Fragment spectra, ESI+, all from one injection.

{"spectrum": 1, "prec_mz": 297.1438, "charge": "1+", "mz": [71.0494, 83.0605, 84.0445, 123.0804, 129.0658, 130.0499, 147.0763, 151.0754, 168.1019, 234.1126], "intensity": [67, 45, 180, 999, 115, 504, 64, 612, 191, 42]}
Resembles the [M+H]+ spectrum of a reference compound (NC(=O)CCC(NC(=O)CCc1ccccc1)C(=O)O, m/z 279.1339); the precursor differs by +H2O. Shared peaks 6, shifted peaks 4. Ion formula C14H21N2O5+. Reads as water added: a hydrated form, or a less dehydrated ion of the same compound. The scaffold is a hypothesis. RT 3.2 min.
Peak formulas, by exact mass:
- 168.1019 C9H14NO2+ loss of C5H7NO3
- 151.0754 C9H11O2+ loss of C5H10N2O3
- 147.0763 C5H11N2O3+ loss of C9H10O2
- 130.0499 C5H8NO3+ loss of C9H13NO2
- 129.0658 C5H9N2O2+ loss of C9H12O3
- 123.0804 C8H11O+ loss of C6H10N2O4
- 84.0445 C4H6NO+
- 83.0605 C4H7N2+

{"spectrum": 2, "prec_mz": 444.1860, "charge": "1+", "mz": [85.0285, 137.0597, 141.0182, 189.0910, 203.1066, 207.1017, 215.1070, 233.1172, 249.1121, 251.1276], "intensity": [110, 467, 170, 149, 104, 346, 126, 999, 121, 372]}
Ion C20H30NO10+, likely [M+NH4]+ of C20H26O10; structure open. Likely class: Organooxygen compounds. RT 3.2 min.
Peak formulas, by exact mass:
- 251.1276 C14H19O4+ loss of C6H11NO6
- 249.1121 C14H17O4+ loss of C6H13NO6
- 233.1172 C14H17O3+
- 215.1070 C14H15O2+
- 207.1017 C12H15O3+
- 203.1066 C13H15O2+
- 189.0910 C12H13O2+
- 141.0182 C6H5O4+
- 137.0597 C8H9O2+
- 85.0285 C4H5O2+
Candidates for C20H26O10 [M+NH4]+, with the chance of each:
- delta-CEHC glucuronide, Cc1cc(OC2OC(C(=O)O)C(O)C(O)C2O)cc2c1OC(C)(CCC(=O)O)CC2 13%
- not listed 87%

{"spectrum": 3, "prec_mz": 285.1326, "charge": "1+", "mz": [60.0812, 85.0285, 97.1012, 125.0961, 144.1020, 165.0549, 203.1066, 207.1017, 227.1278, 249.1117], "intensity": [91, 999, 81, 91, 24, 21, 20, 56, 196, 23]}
Ion formula C14H21O6+; adduct and structure open. RT 3.2 min.
Peak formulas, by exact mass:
- 227.1278 C12H19O4+ loss of C2H2O2
- 207.1017 C12H15O3+ loss of C2H6O3
- 125.0961 C8H13O+ loss of C6H8O5
- 97.1012 C7H13+ loss of C7H8O6
- 85.0285 C4H5O2+

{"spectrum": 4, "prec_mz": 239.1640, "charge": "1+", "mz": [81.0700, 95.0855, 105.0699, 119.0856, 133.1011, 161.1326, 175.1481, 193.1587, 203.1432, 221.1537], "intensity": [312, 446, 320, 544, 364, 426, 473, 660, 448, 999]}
Ion formula C14H23O3+; adduct and structure open. RT 3.2 min.
Peak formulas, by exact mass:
- 221.1537 C14H21O2+ loss of H2O
- 203.1432 C14H19O+ loss of 2 H2O
- 193.1587 C13H21O+ loss of CH2O2
- 175.1481 C13H19+ loss of CH2O2 + H2O
- 161.1326 C12H17+ loss of C2H6O3
- 133.1011 C10H13+ loss of C4H10O3
- 119.0856 C9H11+ loss of C5H12O3
- 105.0699 C8H9+ loss of C6H14O3
- 95.0855 C7H11+ loss of C7H12O3
- 81.0700 C6H9+ loss of C8H14O3

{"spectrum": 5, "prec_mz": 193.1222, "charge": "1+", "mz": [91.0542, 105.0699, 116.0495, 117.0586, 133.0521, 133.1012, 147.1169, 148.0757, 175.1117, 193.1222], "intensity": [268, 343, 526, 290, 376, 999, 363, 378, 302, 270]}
Ion formula C12H17O2+; adduct and structure open. RT 3.2 min.
Peak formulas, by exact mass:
- 193.1222 C12H17O2+ (precursor)
- 175.1117 C12H15O+ loss of H2O
- 147.1169 C11H15+ loss of CH2O2
- 133.1012 C10H13+ loss of C2H4O2
- 105.0699 C8H9+ loss of C4H8O2
- 91.0542 C7H7+ loss of C5H10O2

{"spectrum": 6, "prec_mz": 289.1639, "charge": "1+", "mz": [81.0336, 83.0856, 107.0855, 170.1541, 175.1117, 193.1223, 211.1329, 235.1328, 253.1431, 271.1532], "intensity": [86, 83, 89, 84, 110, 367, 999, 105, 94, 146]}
Ion formula C14H25O6+; adduct and structure open. RT 3.3 min.
Peak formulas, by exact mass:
- 271.1532 C14H23O5+ loss of H2O
- 253.1431 C14H21O4+ loss of 2 H2O
- 235.1328 C14H19O3+ loss of 3 H2O
- 211.1329 C12H19O3+ loss of C2H6O3
- 193.1223 C12H17O2+ loss of C2H8O4
- 175.1117 C12H15O+ loss of C2H10O5
- 107.0855 C8H11+ loss of C6H14O6
- 83.0856 C6H11+
- 81.0336 C5H5O+

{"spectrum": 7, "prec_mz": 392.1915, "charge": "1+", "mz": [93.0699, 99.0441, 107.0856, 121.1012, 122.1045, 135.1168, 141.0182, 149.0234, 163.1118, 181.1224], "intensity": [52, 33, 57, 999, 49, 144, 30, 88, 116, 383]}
Ion C17H30NO9+, likely [M+NH4]+ of C17H26O9; structure open. RT 3.3 min.
Peak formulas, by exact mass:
- 181.1224 C11H17O2+
- 163.1118 C11H15O+
- 149.0234 C8H5O3+
- 135.1168 C10H15+
- 121.1012 C9H13+
- 107.0856 C8H11+
- 93.0699 C7H9+

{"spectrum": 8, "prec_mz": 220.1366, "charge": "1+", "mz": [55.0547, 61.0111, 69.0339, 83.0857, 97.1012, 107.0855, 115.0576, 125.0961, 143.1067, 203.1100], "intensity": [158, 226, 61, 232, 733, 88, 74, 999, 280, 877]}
Ion formula C10H22NO2S+; adduct and structure open. RT 3.3 min.
Peak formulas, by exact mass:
- 203.1100 C10H19O2S+ loss of NH3
- 143.1067 C8H15O2+ loss of C2H7NS
- 125.0961 C8H13O+ loss of C2H9NOS
- 115.0576 C6H11S+ loss of C4H11NO2
- 107.0855 C8H11+ loss of C2H11NO2S
- 97.1012 C7H13+ loss of C3H9NO2S
- 83.0857 C6H11+ loss of C4H11NO2S
- 69.0339 C4H5O+ loss of C6H17NOS
- 61.0111 C2H5S+ loss of C8H17NO2
- 55.0547 C4H7+ loss of C6H15NO2S

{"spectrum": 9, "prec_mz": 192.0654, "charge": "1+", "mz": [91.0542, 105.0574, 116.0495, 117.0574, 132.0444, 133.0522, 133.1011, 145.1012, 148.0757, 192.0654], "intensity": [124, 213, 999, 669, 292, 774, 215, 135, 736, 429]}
Ion C10H10NO3+, likely [M+H]+ of C10H9NO3; structure open. RT 3.3 min.
Peak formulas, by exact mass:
- 192.0654 C10H10NO3+ (precursor)
- 148.0757 C9H10NO+ loss of CO2
- 133.0522 C8H7NO+•
- 132.0444 C8H6NO+ loss of C2H4O2
- 117.0574 C8H7N+•
- 116.0495 C8H6N+ loss of C2H4O3
- 105.0574 C7H7N+•
- 91.0542 C7H7+ loss of C3H3NO3
Candidates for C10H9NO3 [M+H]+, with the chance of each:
- 1-Methoxyindole-3-carboxylic acid, COn1cc(C(=O)O)c2ccccc21 43%
- 2-methoxyindole-1-carboxylic acid, COc1cc2ccccc2n1C(=O)O 3%
- not listed 54%

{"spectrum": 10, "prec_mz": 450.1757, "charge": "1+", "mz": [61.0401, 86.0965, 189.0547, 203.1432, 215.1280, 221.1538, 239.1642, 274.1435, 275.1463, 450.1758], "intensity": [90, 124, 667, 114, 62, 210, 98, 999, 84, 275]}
Ion C22H28NO9+, likely [M+H]+ of C22H27NO9; structure open. RT 3.3 min.
Peak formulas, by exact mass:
- 450.1758 C22H28NO9+ (precursor)
- 274.1435 C16H20NO3+ loss of C6H8O6
- 239.1642 C14H23O3+
- 221.1538 C14H21O2+
- 215.1280 C11H19O4+
- 203.1432 C14H19O+
- 189.0547 C11H9O3+
- 86.0965 C5H12N+
Candidates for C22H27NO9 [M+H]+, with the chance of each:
- O=C(O)C1OC(Oc2cc(C=CC=CC(=O)N3CCCCC3)ccc2O)C(O)C(O)C1O 19%
- O=C(O)C1OC(Oc2ccc(C=CC=CC(=O)N3CCCCC3)cc2O)C(O)C(O)C1O (in silico) 7%
- not listed 74%

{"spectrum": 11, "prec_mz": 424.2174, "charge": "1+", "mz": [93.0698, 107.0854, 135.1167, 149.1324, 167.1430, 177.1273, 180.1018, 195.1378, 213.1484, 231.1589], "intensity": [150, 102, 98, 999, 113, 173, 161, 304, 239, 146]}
Ion C18H34NO10+, likely [M+NH4]+ of C18H30O10; structure open. RT 3.3 min.
Peak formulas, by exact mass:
- 231.1589 C12H23O4+ loss of C6H11NO6
- 213.1484 C12H21O3+
- 195.1378 C12H19O2+
- 180.1018 C10H14NO2+
- 177.1273 C12H17O+
- 167.1430 C11H19O+
- 149.1324 C11H17+
- 135.1167 C10H15+
- 107.0854 C8H11+
- 93.0698 C7H9+

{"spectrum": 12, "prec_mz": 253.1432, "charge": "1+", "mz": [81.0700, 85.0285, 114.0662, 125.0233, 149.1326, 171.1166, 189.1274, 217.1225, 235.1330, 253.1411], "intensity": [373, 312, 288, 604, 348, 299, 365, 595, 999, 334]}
Level 4: C14H21O4+. RT 3.3 min.
Peak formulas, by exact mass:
- 253.1411 C14H21O4+ (precursor)
- 235.1330 C14H19O3+ loss of H2O
- 217.1225 C14H17O2+ loss of 2 H2O
- 189.1274 C13H17O+ loss of CH2O2 + H2O
- 171.1166 C13H15+ loss of CH6O4
- 149.1326 C11H17+ loss of C3H4O4
- 125.0233 C6H5O3+ loss of C8H16O
- 85.0285 C4H5O2+ loss of C10H16O2
- 81.0700 C6H9+ loss of C8H12O4

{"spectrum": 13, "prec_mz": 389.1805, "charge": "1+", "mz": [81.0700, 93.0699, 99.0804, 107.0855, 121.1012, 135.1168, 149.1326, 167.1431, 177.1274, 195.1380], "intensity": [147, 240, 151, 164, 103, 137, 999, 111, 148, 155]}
Ion formula C18H29O9+; adduct and structure open. RT 3.3 min.
Peak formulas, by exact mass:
- 195.1380 C12H19O2+ loss of C6H10O7
- 177.1274 C12H17O+
- 167.1431 C11H19O+
- 149.1326 C11H17+
- 135.1168 C10H15+
- 121.1012 C9H13+
- 107.0855 C8H11+
- 99.0804 C6H11O+
- 93.0699 C7H9+
- 81.0700 C6H9+

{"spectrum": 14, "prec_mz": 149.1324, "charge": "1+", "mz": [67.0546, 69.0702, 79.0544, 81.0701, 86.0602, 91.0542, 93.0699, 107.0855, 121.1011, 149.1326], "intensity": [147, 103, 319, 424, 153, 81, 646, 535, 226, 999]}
Ion formula C11H17+; adduct and structure open. RT 3.3 min.
Peak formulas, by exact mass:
- 149.1326 C11H17+ (precursor)
- 121.1011 C9H13+ loss of C2H4
- 107.0855 C8H11+ loss of C3H6
- 93.0699 C7H9+ loss of C4H8
- 91.0542 C7H7+ loss of C4H10
- 81.0701 C6H9+ loss of C5H8
- 79.0544 C6H7+ loss of C5H10
- 69.0702 C5H9+ loss of C6H8
- 67.0546 C5H7+ loss of C6H10

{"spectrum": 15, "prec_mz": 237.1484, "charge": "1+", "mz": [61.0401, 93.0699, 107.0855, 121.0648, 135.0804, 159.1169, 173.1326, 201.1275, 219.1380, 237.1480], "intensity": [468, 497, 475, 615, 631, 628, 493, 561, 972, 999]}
Ion C14H21O3+, likely [M+H]+ of C14H20O3; structure open. RT 3.3 min.
Peak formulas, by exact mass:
- 237.1480 C14H21O3+ (precursor)
- 219.1380 C14H19O2+ loss of H2O
- 201.1275 C14H17O+ loss of 2 H2O
- 173.1326 C13H17+ loss of CH2O2 + H2O
- 159.1169 C12H15+ loss of C2H6O3
- 135.0804 C9H11O+ loss of C5H10O2
- 121.0648 C8H9O+ loss of C6H12O2
- 107.0855 C8H11+ loss of C6H10O3
- 93.0699 C7H9+ loss of C7H12O3

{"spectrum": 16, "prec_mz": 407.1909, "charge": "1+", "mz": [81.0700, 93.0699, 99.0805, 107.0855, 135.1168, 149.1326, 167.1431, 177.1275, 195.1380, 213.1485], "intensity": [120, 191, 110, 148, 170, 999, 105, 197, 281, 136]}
Ion formula C18H31O10+; adduct and structure open. RT 3.3 min.
Peak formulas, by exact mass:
- 213.1485 C12H21O3+ loss of C6H10O7
- 195.1380 C12H19O2+
- 177.1275 C12H17O+
- 167.1431 C11H19O+
- 149.1326 C11H17+
- 135.1168 C10H15+
- 107.0855 C8H11+
- 99.0805 C6H11O+
- 93.0699 C7H9+
- 81.0700 C6H9+

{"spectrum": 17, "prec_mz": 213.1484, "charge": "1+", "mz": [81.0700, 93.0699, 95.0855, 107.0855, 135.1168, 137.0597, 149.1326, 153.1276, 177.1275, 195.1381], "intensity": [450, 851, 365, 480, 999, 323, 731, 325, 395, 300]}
Ion formula C12H21O3+; adduct and structure open. RT 3.3 min.
Peak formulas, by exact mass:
- 195.1381 C12H19O2+ loss of H2O
- 177.1275 C12H17O+ loss of 2 H2O
- 153.1276 C10H17O+ loss of C2H4O2
- 149.1326 C11H17+ loss of CH2O2 + H2O
- 135.1168 C10H15+ loss of C2H6O3
- 107.0855 C8H11+ loss of C4H10O3
- 95.0855 C7H11+ loss of C5H10O3
- 93.0699 C7H9+ loss of C5H12O3
- 81.0700 C6H9+ loss of C6H12O3

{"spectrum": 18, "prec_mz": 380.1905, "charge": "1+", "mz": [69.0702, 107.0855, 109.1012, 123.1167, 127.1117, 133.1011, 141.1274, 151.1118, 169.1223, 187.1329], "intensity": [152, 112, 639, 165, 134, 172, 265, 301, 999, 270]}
Ion C16H30NO9+, likely [M+NH4]+ of C16H26O9; structure open. RT 3.3 min.
Peak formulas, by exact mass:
- 187.1329 C10H19O3+ loss of C6H11NO6
- 169.1223 C10H17O2+
- 151.1118 C10H15O+
- 141.1274 C9H17O+
- 133.1011 C10H13+
- 127.1117 C8H15O+
- 123.1167 C9H15+
- 109.1012 C8H13+
- 107.0855 C8H11+
- 69.0702 C5H9+

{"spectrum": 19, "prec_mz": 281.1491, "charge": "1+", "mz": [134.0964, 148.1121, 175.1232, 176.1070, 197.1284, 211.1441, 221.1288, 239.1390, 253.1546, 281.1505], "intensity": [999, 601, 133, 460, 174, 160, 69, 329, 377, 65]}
Ion C14H21N2O4+, likely [M+H]+ of C14H20N2O4; structure open. Likely class: Carboxylic acids and derivatives. RT 3.3 min.
Peak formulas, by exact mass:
- 281.1505 C14H21N2O4+ (precursor)
- 253.1546 C13H21N2O3+ loss of CO
- 239.1390 C12H19N2O3+ loss of C2H2O
- 221.1288 C12H17N2O2+ loss of C2H4O2
- 211.1441 C11H19N2O2+ loss of C3H2O2
- 197.1284 C10H17N2O2+ loss of C4H4O2
- 176.1070 C11H14NO+ loss of C3H7NO3
- 175.1232 C11H15N2+ loss of C3H6O4
- 148.1121 C10H14N+ loss of C4H7NO4
- 134.0964 C9H12N+ loss of C5H9NO4
Candidates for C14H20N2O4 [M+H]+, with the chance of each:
- CC(=O)NC(CCCCn1c(C)ccc1C=O)C(=O)O (in silico) 14%
- CC(=O)NC1C=CC(CCC(NC(C)=O)C(=O)O)C=C1 9%
- CC(=O)NC(CCCCn1cccc1C(C)=O)C(=O)O (in silico) 4%
- not listed 73%

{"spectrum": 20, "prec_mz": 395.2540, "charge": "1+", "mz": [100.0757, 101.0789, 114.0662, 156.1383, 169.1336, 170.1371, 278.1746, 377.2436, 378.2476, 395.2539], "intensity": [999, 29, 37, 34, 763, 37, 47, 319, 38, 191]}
Best ion formula, uncertain: C21H35N2O5+. RT 3.3 min.
Peak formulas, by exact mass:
- 395.2539 C21H35N2O5+ (precursor)
- 377.2436 C21H33N2O4+ loss of H2O
- 278.1746 C16H24NO3+ loss of C5H11NO2
- 169.1336 C9H17N2O+
- 100.0757 C5H10NO+

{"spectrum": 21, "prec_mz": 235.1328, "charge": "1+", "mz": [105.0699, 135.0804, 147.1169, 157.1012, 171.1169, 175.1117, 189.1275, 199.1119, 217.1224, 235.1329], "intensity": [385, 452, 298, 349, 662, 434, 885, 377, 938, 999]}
Ion formula C14H19O3+; adduct and structure open. RT 3.3 min.
Peak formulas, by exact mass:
- 235.1329 C14H19O3+ (precursor)
- 217.1224 C14H17O2+ loss of H2O
- 199.1119 C14H15O+ loss of 2 H2O
- 189.1275 C13H17O+ loss of CH2O2
- 175.1117 C12H15O+ loss of C2H4O2
- 171.1169 C13H15+ loss of CH2O2 + H2O
- 157.1012 C12H13+ loss of C2H6O3
- 147.1169 C11H15+ loss of C3H4O3
- 135.0804 C9H11O+ loss of C5H8O2
- 105.0699 C8H9+ loss of C6H10O3

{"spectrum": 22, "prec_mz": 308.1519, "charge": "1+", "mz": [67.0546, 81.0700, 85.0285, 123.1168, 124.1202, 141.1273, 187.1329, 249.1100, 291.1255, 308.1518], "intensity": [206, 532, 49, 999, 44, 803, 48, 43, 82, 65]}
Ion formula C13H26NO5S+; adduct and structure open. RT 3.3 min.
Peak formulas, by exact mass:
- 308.1518 C13H26NO5S+ (precursor)
- 291.1255 C13H23O5S+ loss of NH3
- 187.1329 C10H19O3+ loss of C3H7NO2S
- 141.1273 C9H17O+ loss of C4H9NO4S
- 123.1168 C9H15+ loss of C4H11NO5S
- 85.0285 C4H5O2+
- 81.0700 C6H9+
- 67.0546 C5H7+

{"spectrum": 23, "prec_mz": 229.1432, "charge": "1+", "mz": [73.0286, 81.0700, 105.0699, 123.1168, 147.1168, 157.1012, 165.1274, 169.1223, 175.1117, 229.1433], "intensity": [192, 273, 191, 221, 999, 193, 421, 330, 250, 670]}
C12H20O4, [M+H]+: FA 12:2;O2 or an isomer (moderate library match). RT 3.3 min.
Peak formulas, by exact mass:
- 229.1433 C12H21O4+ (precursor)
- 175.1117 C12H15O+ loss of 3 H2O
- 165.1274 C11H17O+ loss of CH2O2 + H2O
- 157.1012 C12H13+ loss of H8O4
- 147.1168 C11H15+ loss of CH6O4
- 123.1168 C9H15+ loss of C3H6O4
- 105.0699 C8H9+ loss of C4H12O4
- 81.0700 C6H9+ loss of C6H12O4

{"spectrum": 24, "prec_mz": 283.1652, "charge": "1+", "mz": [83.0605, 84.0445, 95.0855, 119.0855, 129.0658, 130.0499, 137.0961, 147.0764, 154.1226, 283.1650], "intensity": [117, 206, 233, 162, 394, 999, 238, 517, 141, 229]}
Ion formula C14H23N2O4+; adduct and structure open. Likely class: Carboxylic acids and derivatives. RT 3.3 min.
Peak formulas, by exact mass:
- 283.1650 C14H23N2O4+ (precursor)
- 154.1226 C9H16NO+ loss of C5H7NO3
- 147.0764 C5H11N2O3+ loss of C9H12O
- 137.0961 C9H13O+ loss of C5H10N2O3
- 130.0499 C5H8NO3+ loss of C9H15NO
- 129.0658 C5H9N2O2+ loss of C9H14O2
- 119.0855 C9H11+ loss of C5H12N2O4
- 95.0855 C7H11+ loss of C7H12N2O4
- 84.0445 C4H6NO+ loss of C10H17NO3
- 83.0605 C4H7N2+

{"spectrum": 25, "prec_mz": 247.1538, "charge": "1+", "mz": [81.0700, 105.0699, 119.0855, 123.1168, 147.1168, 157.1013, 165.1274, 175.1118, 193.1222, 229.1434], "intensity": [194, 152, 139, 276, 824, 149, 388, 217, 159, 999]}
Ion C12H23O5+, likely [M+H]+ of C12H22O5; structure open. RT 3.4 min.
Peak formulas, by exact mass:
- 229.1434 C12H21O4+ loss of H2O
- 193.1222 C12H17O2+ loss of 3 H2O
- 175.1118 C12H15O+ loss of H8O4
- 165.1274 C11H17O+ loss of CH6O4
- 157.1013 C12H13+ loss of H10O5
- 147.1168 C11H15+ loss of CH8O5
- 123.1168 C9H15+ loss of C3H8O5
- 119.0855 C9H11+ loss of C3H12O5
- 105.0699 C8H9+ loss of C4H14O5
- 81.0700 C6H9+ loss of C6H14O5
Candidates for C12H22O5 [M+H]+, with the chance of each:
- 3-hydroxydodecanedioic acid, O=C(O)CCCCCCCCC(O)CC(=O)O 43%
- 6-hydroxydodecanedioic acid, O=C(O)CCCCCC(O)CCCCC(=O)O 8%
- 5-hydroxydodecanedioic acid, O=C(O)CCCCCCC(O)CCCC(=O)O 5%
- not listed 44%

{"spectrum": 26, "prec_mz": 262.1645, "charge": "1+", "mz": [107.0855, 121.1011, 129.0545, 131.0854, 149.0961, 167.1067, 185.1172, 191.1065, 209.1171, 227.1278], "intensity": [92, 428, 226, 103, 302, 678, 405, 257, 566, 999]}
Level 3: related to the [M+NH4]+ ion of a known compound, CCCCCCC(C(=O)O)C(O)CC(=O)O, with +C (+12.0000 Da). (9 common, 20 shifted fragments) So [M+NH4]+ of C12H20O5. The scaffold is a hypothesis. RT 3.4 min.
Peak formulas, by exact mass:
- 227.1278 C12H19O4+ loss of H2O + NH3
- 209.1171 C12H17O3+ loss of 2 H2O + NH3
- 191.1065 C12H15O2+ loss of H9NO3
- 185.1172 C10H17O3+ loss of C2H7NO2
- 167.1067 C10H15O2+ loss of C2H9NO3
- 149.0961 C10H13O+ loss of C2H11NO4
- 131.0854 C10H11+ loss of C2H13NO5
- 121.1011 C9H13+ loss of C3H11NO5
- 107.0855 C8H11+ loss of C4H13NO5

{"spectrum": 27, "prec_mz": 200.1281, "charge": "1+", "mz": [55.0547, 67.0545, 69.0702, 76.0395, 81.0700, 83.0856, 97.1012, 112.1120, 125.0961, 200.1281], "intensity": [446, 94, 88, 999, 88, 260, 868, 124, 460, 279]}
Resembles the [M+H-H2O]+ spectrum of 3-hydroxynonanoyl glycine (CCCCCCC(O)CC(=O)NCC(=O)O, m/z 214.1438); the precursor differs by -CH2. (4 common, 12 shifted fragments) That gives C10H18NO3+. The scaffold is a hypothesis. RT 3.4 min.
Peak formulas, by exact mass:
- 200.1281 C10H18NO3+ (precursor)
- 125.0961 C8H13O+ loss of C2H5NO2
- 97.1012 C7H13+ loss of C3H5NO3
- 83.0856 C6H11+ loss of C4H7NO3
- 81.0700 C6H9+ loss of C4H9NO3
- 76.0395 C2H6NO2+ loss of C8H12O
- 69.0702 C5H9+ loss of C5H9NO3
- 67.0545 C5H7+ loss of C5H11NO3
- 55.0547 C4H7+ loss of C6H11NO3

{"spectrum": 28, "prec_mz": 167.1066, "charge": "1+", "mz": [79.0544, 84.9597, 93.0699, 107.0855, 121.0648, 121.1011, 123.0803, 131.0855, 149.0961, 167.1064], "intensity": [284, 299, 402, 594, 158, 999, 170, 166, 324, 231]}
Ion formula C10H15O2+; adduct and structure open. RT 3.4 min.
Peak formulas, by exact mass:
- 167.1064 C10H15O2+ (precursor)
- 149.0961 C10H13O+ loss of H2O
- 131.0855 C10H11+ loss of 2 H2O
- 123.0803 C8H11O+ loss of C2H4O
- 121.1011 C9H13+ loss of CH2O2
- 121.0648 C8H9O+ loss of C2H6O
- 107.0855 C8H11+ loss of C2H4O2
- 93.0699 C7H9+ loss of C3H6O2
- 79.0544 C6H7+ loss of C4H8O2

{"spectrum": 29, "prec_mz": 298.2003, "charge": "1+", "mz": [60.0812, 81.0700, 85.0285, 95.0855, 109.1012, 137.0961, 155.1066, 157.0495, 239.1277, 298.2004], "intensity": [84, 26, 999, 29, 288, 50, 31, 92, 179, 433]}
CAR 9:2, C16H27NO4, [M+H]+; acylcarnitine by its class-specific fragments. RT 3.4 min.
Peak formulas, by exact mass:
- 298.2004 C16H28NO4+ (precursor)
- 239.1277 C13H19O4+ loss of C3H9N
- 157.0495 C7H9O4+ loss of C9H19N
- 137.0961 C9H13O+ loss of C7H15NO3
- 109.1012 C8H13+ loss of C8H15NO4
- 85.0285 C4H5O2+
- 60.0812 C3H10N+

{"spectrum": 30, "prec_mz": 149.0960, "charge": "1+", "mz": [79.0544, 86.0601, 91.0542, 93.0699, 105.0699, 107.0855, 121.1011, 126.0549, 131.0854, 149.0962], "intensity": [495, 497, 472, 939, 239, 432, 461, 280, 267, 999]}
Ion formula C10H13O+; adduct and structure open. RT 3.4 min.
Peak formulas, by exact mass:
- 149.0962 C10H13O+ (precursor)
- 131.0854 C10H11+ loss of H2O
- 121.1011 C9H13+ loss of CO
- 107.0855 C8H11+ loss of C2H2O
- 105.0699 C8H9+ loss of C2H4O
- 93.0699 C7H9+ loss of C3H4O
- 91.0542 C7H7+ loss of C3H6O
- 79.0544 C6H7+ loss of C4H6O

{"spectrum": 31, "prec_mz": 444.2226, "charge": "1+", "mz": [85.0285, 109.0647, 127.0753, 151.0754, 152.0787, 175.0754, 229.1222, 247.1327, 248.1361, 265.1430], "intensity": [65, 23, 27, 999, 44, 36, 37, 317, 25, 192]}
Ion C21H34NO9+, likely [M+NH4]+ of C21H30O9; structure open. RT 3.4 min.
Peak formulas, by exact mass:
- 265.1430 C15H21O4+ loss of C6H13NO5
- 247.1327 C15H19O3+ loss of C6H15NO6
- 151.0754 C9H11O2+
- 85.0285 C4H5O2+
Candidates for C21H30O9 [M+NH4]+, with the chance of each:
- gamma-CEHC Glc, Cc1c(OC2OC(CO)C(O)C(O)C2O)cc2c(c1C)OC(C)(CCC(=O)O)CC2 37%
- not listed 63%

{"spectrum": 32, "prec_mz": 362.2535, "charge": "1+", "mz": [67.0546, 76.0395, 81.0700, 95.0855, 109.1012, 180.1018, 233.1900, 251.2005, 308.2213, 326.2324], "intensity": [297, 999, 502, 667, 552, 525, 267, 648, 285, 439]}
Ion C18H36NO6+, likely [M+H]+ of C18H35NO6; structure open. RT 3.4 min.
Peak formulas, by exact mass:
- 326.2324 C18H32NO4+ loss of 2 H2O
- 308.2213 C18H30NO3+ loss of 3 H2O
- 251.2005 C16H27O2+ loss of C2H9NO4
- 233.1900 C16H25O+ loss of C2H11NO5
- 180.1018 C10H14NO2+ loss of C8H22O4
- 109.1012 C8H13+
- 95.0855 C7H11+
- 81.0700 C6H9+
- 76.0395 C2H6NO2+
- 67.0546 C5H7+
Candidates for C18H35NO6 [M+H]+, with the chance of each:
- O=C(O)CNC(=O)CCCCCCCC(O)C(O)CCCCCCO (in silico) 16%
- not listed 84%

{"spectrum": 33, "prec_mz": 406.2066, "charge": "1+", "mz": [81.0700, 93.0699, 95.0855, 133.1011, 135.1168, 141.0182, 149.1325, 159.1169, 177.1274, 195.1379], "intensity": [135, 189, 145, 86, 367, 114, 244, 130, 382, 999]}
Ion C18H32NO9+, likely [M+NH4]+ of C18H28O9; structure open. RT 3.4 min.
Peak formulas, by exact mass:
- 195.1379 C12H19O2+
- 177.1274 C12H17O+
- 159.1169 C12H15+
- 149.1325 C11H17+
- 141.0182 C6H5O4+
- 135.1168 C10H15+
- 133.1011 C10H13+
- 95.0855 C7H11+
- 93.0699 C7H9+
- 81.0700 C6H9+

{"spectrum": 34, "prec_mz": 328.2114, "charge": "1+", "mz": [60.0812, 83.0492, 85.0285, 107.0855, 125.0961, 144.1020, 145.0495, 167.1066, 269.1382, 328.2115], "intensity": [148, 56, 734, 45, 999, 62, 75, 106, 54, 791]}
Fragments are those of a acylcarnitine. Mass fits CAR 10:2;O, C17H29NO5, as [M+H]+. RT 3.4 min.
Peak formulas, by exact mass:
- 328.2115 C17H30NO5+ (precursor)
- 269.1382 C14H21O5+ loss of C3H9N
- 167.1066 C10H15O2+ loss of C7H15NO3
- 145.0495 C6H9O4+ loss of C11H21NO
- 144.1020 C7H14NO2+ loss of C10H16O3
- 125.0961 C8H13O+
- 107.0855 C8H11+
- 85.0285 C4H5O2+
- 83.0492 C5H7O+
- 60.0812 C3H10N+

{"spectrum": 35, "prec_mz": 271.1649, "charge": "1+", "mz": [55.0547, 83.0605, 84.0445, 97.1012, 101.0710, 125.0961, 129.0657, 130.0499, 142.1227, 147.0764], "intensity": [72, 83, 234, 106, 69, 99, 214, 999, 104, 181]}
Ion C13H23N2O4+, likely [M+H]+ of C13H22N2O4; structure open. RT 3.4 min.
Peak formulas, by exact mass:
- 147.0764 C5H11N2O3+ loss of C8H12O
- 142.1227 C8H16NO+ loss of C5H7NO3
- 130.0499 C5H8NO3+ loss of C8H15NO
- 129.0657 C5H9N2O2+ loss of C8H14O2
- 125.0961 C8H13O+ loss of C5H10N2O3
- 101.0710 C4H9N2O+ loss of C9H14O3
- 97.1012 C7H13+ loss of C6H10N2O4
- 84.0445 C4H6NO+ loss of C9H17NO3
- 83.0605 C4H7N2+ loss of C9H16O4
- 55.0547 C4H7+

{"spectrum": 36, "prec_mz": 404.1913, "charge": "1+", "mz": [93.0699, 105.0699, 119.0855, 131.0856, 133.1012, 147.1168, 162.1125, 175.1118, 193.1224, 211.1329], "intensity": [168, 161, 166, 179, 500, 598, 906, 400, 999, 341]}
Ion formula C18H30NO9+; adduct and structure open. RT 3.4 min.
Peak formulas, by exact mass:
- 211.1329 C12H19O3+ loss of C6H11NO6
- 193.1224 C12H17O2+
- 175.1118 C12H15O+
- 162.1125 C7H16NO3+
- 147.1168 C11H15+
- 133.1012 C10H13+
- 131.0856 C10H11+
- 119.0855 C9H11+
- 105.0699 C8H9+
- 93.0699 C7H9+

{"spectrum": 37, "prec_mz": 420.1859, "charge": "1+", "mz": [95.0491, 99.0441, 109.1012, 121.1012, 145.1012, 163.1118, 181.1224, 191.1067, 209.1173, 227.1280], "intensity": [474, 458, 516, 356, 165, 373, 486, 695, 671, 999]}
Ion C18H30NO10+, likely [M+NH4]+ of C18H26O10; structure open. RT 3.5 min.
Peak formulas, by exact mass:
- 227.1280 C12H19O4+ loss of C6H11NO6
- 209.1173 C12H17O3+
- 191.1067 C12H15O2+
- 181.1224 C11H17O2+
- 163.1118 C11H15O+
- 145.1012 C11H13+
- 121.1012 C9H13+
- 109.1012 C8H13+
- 99.0441 C5H7O2+
- 95.0491 C6H7O+

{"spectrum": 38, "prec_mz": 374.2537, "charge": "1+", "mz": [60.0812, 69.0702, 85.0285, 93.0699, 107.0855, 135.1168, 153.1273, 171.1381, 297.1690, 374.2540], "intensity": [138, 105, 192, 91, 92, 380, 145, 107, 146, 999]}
Lipid: CAR 12:1;O2 (C19H35NO6, [M+H]+). RT 3.5 min.
Peak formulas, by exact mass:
- 374.2540 C19H36NO6+ (precursor)
- 297.1690 C16H25O5+ loss of C3H11NO
- 171.1381 C10H19O2+
- 153.1273 C10H17O+
- 135.1168 C10H15+
- 107.0855 C8H11+
- 93.0699 C7H9+
- 85.0285 C4H5O2+
- 69.0702 C5H9+
- 60.0812 C3H10N+

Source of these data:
Organism or sample type: Homo sapiens
Mass spectrometer: Q Exactive
Method: C18 RP-UHPLC, positive mode, Q Exactive
Material: urine
Data set: IIN - Seed Urine Data
Tags: Urine, Diabetes, Human
Accession: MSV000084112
